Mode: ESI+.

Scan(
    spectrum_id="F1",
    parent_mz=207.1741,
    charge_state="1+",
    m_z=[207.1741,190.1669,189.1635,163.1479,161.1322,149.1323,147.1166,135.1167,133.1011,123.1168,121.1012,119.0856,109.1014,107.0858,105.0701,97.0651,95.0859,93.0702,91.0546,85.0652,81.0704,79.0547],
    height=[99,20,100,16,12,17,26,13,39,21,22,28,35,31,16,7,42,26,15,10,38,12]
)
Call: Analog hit: b-Caryophyllene oxide | C=C1CCC2OC2(C)CCC2C1CC2(C)C | [M+H]+ | delta -14.0157 | -CH2. Formula C14H22O, [M+H]+. Reads as one CH2 fewer (demethylated form or lower homolog). The link is tentative. It comes off at 4.8 min.

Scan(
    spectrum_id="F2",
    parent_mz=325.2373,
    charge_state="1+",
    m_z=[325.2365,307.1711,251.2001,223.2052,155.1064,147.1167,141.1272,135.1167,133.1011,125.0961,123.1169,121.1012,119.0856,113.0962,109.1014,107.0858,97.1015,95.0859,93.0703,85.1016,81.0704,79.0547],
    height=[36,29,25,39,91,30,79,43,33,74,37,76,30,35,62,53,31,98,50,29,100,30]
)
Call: Main product ions: 155.1064 C9H15O2+, 95.0859 C7H11+, 81.0704 C6H9+. Best ion formula, uncertain: C19H33O4+. It comes off at 4.9 min.

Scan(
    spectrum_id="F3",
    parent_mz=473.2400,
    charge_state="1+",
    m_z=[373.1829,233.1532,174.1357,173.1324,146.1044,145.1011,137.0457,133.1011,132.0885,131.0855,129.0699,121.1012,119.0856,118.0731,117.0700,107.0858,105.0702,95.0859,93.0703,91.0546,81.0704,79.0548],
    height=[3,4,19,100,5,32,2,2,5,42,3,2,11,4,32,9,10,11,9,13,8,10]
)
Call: Peaks explained: 173.1324 C13H17+, 131.0855 C10H11+. Ion C23H37O10+, likely [M+H]+ of C23H36O10; structure open. It comes off at 4.8 min.
Structure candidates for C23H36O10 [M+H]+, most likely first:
  C=CCC(CC(CC(CC(CC(C)OC(C)=O)OC(C)=O)OC(C)=O)OC(C)=O)OC(C)=O 0.11
  other 0.89

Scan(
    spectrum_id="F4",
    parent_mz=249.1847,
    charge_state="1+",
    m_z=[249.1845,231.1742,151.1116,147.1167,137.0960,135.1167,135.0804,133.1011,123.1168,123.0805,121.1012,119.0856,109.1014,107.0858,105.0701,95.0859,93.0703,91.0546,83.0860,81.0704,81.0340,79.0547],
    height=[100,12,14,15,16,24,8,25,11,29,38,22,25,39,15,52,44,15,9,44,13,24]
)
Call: Fragments: 95.0859 C7H11+, 93.0703 C7H9+, 81.0704 C6H9+. Composition C16H25O2+; not identified further. It comes off at 5.0 min.

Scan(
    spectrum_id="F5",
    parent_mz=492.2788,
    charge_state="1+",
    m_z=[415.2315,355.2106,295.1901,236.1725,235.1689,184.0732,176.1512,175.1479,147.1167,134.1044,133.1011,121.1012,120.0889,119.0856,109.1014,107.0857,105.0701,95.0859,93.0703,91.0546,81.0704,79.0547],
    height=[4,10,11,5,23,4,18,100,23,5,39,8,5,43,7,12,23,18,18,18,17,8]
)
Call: Fragment formulas: 235.1689 C15H23O2+, 175.1479 C13H19+, 147.1167 C11H15+, 119.0856 C9H11+, 105.0701 C8H9+, 95.0859 C7H11+. Ion C23H42NO10+, likely [M+NH4]+ of C23H38O10; structure open. It comes off at 4.9 min.

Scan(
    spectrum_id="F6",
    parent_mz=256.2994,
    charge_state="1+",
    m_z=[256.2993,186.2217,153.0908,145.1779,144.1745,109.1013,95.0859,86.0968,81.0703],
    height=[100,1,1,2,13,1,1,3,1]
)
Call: Fragment formulas: 186.2217 C12H28N+, 144.1745 C9H22N+, 86.0968 C5H12N+. Composition C17H38N+; not identified further. It comes off at 4.9 min.

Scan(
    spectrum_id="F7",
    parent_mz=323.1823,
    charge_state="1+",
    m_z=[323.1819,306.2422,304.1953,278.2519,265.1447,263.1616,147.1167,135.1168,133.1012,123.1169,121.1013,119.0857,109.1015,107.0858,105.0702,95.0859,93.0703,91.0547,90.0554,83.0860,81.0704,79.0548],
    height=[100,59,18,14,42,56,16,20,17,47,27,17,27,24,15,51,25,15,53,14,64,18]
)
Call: Peaks explained: 263.1616 C14H24NaO3+, 81.0704 C6H9+. Ion C16H28NaO5+, likely [M+Na]+ of C16H28O5; structure open. It comes off at 4.8 min.

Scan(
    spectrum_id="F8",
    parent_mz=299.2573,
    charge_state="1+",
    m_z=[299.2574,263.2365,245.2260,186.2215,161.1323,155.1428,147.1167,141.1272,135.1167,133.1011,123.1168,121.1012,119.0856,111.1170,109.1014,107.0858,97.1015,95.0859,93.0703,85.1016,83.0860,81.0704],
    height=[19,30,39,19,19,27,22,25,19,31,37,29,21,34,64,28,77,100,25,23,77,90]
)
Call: Composition C18H35O3+; not identified further. It comes off at 5.0 min.

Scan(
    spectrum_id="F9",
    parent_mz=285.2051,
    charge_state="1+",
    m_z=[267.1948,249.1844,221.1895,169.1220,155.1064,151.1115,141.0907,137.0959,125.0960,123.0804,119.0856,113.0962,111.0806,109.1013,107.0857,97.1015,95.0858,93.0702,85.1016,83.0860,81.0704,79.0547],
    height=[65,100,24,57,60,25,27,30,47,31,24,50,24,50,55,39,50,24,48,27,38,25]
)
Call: Main product ions: 267.1948 C16H27O3+, 249.1844 C16H25O2+, 169.1220 C10H17O2+, 155.1064 C9H15O2+, 113.0962 C7H13O+, 107.0857 C8H11+. Composition C16H29O4+; not identified further. It comes off at 5.0 min.

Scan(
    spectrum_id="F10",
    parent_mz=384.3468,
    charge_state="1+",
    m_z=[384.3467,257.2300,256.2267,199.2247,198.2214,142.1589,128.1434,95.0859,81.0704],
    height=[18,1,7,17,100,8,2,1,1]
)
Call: Fragments: 256.2267 C15H30NO2+, 198.2214 C13H28N+, 142.1589 C9H20N+. Composition C23H46NO3+; not identified further. It comes off at 4.8 min.

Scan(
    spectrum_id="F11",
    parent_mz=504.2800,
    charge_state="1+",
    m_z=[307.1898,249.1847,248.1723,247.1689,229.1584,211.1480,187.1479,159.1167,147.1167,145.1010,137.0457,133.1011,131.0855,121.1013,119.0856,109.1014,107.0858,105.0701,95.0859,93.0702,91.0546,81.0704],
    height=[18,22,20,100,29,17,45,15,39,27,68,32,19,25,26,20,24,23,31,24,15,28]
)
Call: Peaks explained: 247.1689 C16H23O2+, 187.1479 C14H19+. Ion C24H42NO10+, likely [M+NH4]+ of C24H38O10; structure open. It comes off at 4.9 min.

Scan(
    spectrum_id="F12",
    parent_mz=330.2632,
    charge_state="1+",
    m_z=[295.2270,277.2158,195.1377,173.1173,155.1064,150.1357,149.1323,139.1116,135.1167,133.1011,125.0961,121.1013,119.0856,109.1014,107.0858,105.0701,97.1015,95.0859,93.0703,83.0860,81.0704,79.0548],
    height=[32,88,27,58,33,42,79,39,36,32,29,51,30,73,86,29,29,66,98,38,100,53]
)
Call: Fragment formulas: 93.0703 C7H9+, 81.0704 C6H9+. Ion C18H36NO4+, likely [M+NH4]+ of C18H32O4; structure open. It comes off at 4.9 min.

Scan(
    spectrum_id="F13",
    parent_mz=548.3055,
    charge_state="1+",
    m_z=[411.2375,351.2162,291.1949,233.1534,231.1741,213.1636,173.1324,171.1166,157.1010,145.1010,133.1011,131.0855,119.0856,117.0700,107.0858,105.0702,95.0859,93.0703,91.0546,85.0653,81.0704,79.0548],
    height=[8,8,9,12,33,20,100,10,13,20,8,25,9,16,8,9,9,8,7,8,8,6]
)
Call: Ion C26H46NO11+, likely [M+NH4]+ of C26H42O11; structure open. It comes off at 4.8 min.

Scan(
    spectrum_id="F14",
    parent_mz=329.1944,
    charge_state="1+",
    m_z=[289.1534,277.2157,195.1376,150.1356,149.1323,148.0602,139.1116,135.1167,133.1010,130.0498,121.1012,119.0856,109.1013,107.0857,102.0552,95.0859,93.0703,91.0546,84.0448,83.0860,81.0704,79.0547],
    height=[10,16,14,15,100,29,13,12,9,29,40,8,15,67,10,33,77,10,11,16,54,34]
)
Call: Peaks explained: 149.1323 C11H17+, 107.0857 C8H11+, 93.0703 C7H9+, 81.0704 C6H9+. Ion C17H29O6+, likely [M+H]+ of C17H28O6; structure open. It comes off at 4.8 min.

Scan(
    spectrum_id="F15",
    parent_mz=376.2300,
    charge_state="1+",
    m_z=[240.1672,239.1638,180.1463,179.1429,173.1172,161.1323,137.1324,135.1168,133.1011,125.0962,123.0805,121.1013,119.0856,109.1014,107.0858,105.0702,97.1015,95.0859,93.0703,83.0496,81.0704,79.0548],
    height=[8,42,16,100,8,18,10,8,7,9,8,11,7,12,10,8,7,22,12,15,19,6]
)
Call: Main product ions: 239.1638 C14H23O3+, 179.1429 C12H19O+, 161.1323 C12H17+, 95.0859 C7H11+, 83.0496 C5H7O+, 81.0704 C6H9+. Ion C18H34NO7+, likely [M+NH4]+ of C18H30O7; structure open. It comes off at 4.7 min.

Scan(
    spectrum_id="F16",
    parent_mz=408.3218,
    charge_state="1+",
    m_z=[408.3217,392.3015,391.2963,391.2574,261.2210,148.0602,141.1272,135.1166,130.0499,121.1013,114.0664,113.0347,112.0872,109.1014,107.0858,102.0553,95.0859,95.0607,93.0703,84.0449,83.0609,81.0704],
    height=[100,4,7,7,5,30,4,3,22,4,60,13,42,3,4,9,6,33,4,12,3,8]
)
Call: Fragments: 114.0664 C4H8N3O+, 112.0872 C5H10N3+, 95.0607 C5H7N2+. Ion C23H42N3O3+, likely [M+H]+ of C23H41N3O3; structure open. It comes off at 4.7 min.
Structure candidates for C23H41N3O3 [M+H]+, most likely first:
  CCCCCCCCCCCCCCCCC(=O)NC(Cc1ncc[nH]1)C(=O)O 0.17
  2-(heptadecanoylamino)-3-(1H-imidazol-5-yl)propanoic acid, CCCCCCCCCCCCCCCCC(=O)NC(Cc1cnc[nH]1)C(=O)O (in silico) 0.06
  other 0.77

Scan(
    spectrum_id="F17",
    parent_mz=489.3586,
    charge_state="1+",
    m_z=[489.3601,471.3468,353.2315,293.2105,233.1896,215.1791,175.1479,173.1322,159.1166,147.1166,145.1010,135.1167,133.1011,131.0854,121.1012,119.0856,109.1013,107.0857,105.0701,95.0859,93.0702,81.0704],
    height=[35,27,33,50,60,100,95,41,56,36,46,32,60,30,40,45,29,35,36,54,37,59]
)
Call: Main product ions: 233.1896 C16H25O+, 215.1791 C16H23+, 175.1479 C13H19+, 159.1166 C12H15+, 95.0859 C7H11+, 81.0704 C6H9+. Composition C30H49O5+; not identified further. It comes off at 4.9 min.

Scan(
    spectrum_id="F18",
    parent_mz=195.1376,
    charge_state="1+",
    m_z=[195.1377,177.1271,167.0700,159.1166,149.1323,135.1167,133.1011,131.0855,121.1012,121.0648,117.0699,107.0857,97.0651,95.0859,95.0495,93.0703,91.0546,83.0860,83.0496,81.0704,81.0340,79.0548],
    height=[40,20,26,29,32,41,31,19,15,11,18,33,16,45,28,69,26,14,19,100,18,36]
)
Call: Main product ions: 95.0859 C7H11+, 93.0703 C7H9+, 81.0704 C6H9+. Composition C12H19O2+; not identified further. It comes off at 4.9 min.

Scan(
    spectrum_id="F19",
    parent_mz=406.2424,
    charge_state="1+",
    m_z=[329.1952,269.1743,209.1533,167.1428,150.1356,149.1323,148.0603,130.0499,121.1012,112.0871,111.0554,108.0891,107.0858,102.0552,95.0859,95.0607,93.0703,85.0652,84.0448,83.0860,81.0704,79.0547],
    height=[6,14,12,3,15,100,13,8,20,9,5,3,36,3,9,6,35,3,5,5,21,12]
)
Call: Assigned ions: 149.1323 C11H17+, 107.0858 C8H11+, 93.0703 C7H9+, 81.0704 C6H9+. Ion C19H36NO8+, likely [M+NH4]+ of C19H32O8; structure open. Class: Carboxylic acids and derivatives. It comes off at 4.8 min.

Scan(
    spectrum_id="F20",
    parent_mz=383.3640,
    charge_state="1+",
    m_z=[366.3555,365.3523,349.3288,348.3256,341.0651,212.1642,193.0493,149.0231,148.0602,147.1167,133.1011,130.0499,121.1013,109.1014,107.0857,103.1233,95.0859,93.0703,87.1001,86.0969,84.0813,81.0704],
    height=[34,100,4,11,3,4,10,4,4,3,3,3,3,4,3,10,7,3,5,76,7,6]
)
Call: Peaks explained: 365.3523 C23H45N2O+, 86.0969 C5H12N+. Ion C23H47N2O2+, likely [M+H]+ of C23H46N2O2; structure open. Class: Fatty Acyls. It comes off at 4.7 min.

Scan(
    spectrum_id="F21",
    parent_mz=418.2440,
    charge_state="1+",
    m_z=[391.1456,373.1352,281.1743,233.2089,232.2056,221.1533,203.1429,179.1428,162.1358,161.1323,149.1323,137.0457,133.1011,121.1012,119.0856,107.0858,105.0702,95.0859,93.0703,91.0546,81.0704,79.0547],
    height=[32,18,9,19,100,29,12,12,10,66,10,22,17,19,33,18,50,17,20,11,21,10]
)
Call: Fragment formulas: 232.2056 C16H26N+, 221.1533 C14H21O2+, 161.1323 C12H17+, 119.0856 C9H11+, 105.0702 C8H9+, 81.0704 C6H9+. Composition C20H36NO8+; not identified further. It comes off at 4.9 min.

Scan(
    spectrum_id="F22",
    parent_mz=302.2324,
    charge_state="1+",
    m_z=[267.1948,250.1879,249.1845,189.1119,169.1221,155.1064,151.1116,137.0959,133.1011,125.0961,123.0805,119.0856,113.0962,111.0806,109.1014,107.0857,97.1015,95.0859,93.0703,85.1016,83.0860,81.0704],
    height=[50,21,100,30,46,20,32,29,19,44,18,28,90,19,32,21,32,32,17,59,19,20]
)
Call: Main product ions: 267.1948 C16H27O3+, 249.1845 C16H25O2+, 169.1221 C10H17O2+, 125.0961 C8H13O+, 113.0962 C7H13O+, 85.1016 C6H13+. Ion C16H32NO4+, likely [M+NH4]+ of C16H28O4; structure open. It comes off at 5.0 min.

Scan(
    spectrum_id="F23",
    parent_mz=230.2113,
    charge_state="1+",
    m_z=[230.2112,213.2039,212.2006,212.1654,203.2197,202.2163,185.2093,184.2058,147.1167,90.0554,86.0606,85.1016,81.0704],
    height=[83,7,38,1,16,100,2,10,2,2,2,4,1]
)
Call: Peaks explained: 212.2006 C13H26NO+, 202.2163 C12H28NO+, 184.2058 C12H26N+. Ion C13H28NO2+, likely [M+H]+ of C13H27NO2; structure open. It comes off at 4.8 min.

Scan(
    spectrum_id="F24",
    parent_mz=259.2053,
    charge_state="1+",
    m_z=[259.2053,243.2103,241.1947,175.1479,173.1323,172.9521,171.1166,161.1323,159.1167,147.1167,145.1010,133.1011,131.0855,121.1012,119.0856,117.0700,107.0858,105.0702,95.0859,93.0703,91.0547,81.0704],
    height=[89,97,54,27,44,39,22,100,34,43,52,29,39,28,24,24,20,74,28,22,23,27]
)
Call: Assigned ions: 241.1947 C18H25+, 173.1323 C13H17+, 161.1323 C12H17+, 147.1167 C11H15+, 145.1010 C11H13+, 105.0702 C8H9+. Composition C18H27O+; not identified further. It comes off at 4.8 min.

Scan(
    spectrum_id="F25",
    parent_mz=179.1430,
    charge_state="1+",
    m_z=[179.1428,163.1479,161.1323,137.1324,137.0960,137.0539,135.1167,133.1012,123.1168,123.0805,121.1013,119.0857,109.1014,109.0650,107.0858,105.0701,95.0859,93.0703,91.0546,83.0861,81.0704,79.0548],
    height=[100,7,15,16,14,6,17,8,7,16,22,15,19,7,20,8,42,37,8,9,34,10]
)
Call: Main product ions: 95.0859 C7H11+, 93.0703 C7H9+. Composition C12H19O+; not identified further. It comes off at 4.7 min.

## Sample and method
Source: Homo sapiens
Instrument: Q Exactive
Preparation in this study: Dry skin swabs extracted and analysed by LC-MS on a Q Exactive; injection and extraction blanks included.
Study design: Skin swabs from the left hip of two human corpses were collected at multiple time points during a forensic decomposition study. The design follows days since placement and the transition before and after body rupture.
Sample: material: skin swab, left hip (dry swab); clinical group: post rupture; time: 18 days since placement
Title: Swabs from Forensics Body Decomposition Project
Tags: Corpse, Swab, Decomposition
